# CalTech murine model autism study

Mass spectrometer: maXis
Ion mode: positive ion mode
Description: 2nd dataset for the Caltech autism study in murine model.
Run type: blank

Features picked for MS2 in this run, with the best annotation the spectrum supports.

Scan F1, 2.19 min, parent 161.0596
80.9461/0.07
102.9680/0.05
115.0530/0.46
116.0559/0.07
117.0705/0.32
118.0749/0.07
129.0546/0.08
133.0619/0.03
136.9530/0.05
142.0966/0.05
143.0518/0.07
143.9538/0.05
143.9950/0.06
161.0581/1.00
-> Likely formula C10H8O2 ([M+H]+, ion C10H9O2+).
Structure candidates for C10H8O2 [M+H]+, most likely first: 0.11 6-Methylcoumarin, Cc1ccc2oc(=O)ccc2c1; 0.89 other
Assigned peaks: 115.0530 C9H7+ (loss of CH2O2); 117.0705 C9H9+ (loss of CO2); 161.0581 C10H9O2+ precursor

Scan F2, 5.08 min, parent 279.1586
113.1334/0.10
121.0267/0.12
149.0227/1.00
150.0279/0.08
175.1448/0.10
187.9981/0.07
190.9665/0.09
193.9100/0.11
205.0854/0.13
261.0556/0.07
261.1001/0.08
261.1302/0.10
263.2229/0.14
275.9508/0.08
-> Likely formula C16H22O4 ([M+H]+, ion C16H23O4+). Likely class: Benzene and substituted derivatives.
Assigned peaks: 113.1334 C8H17+; 149.0227 C8H5O3+; 205.0854 C12H13O3+ (loss of C4H10O)

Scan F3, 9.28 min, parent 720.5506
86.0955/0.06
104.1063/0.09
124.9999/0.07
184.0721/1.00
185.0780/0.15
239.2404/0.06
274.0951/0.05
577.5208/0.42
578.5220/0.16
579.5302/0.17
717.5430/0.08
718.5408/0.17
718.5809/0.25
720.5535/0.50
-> The ion is C39H79NO8P+. Likely class: Glycerophospholipids.
Assigned peaks: 86.0955 C5H12N+; 104.1063 C5H14NO+; 124.9999 C2H6O4P+; 184.0721 C5H15NO4P+; 577.5208 C37H69O4+; 579.5302 C37H71O4+; 720.5535 C39H79NO8P+ precursor

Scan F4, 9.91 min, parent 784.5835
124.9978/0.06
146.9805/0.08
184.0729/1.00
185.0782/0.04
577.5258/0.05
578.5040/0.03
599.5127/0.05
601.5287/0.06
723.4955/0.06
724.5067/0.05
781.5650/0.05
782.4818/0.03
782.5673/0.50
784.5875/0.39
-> Likely formula C44H82NO8P ([M+H]+, ion C44H83NO8P+). Likely class: Glycerophospholipids.
Assigned peaks: 184.0729 C5H15NO4P+; 784.5875 C44H83NO8P+ precursor

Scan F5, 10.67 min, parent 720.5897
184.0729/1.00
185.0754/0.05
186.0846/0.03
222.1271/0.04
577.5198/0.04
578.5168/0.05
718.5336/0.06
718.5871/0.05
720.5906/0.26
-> Lipid: PC O-32:0 (C40H82NO7P, [M+H]+).
Assigned peaks: 184.0729 C5H15NO4P+

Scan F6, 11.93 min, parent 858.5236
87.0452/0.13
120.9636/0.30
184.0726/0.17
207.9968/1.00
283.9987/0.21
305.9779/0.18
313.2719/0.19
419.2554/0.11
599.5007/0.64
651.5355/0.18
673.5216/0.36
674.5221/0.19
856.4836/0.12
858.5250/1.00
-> [M+Na]+ of PS 40:6, C46H78NO10P. This ion alone may not settle the call.
Assigned peaks: 87.0452 C4H7O2+; 207.9968 C3H8NNaO6P+; 313.2719 C19H37O3+; 858.5250 C46H78NNaO10P+ precursor
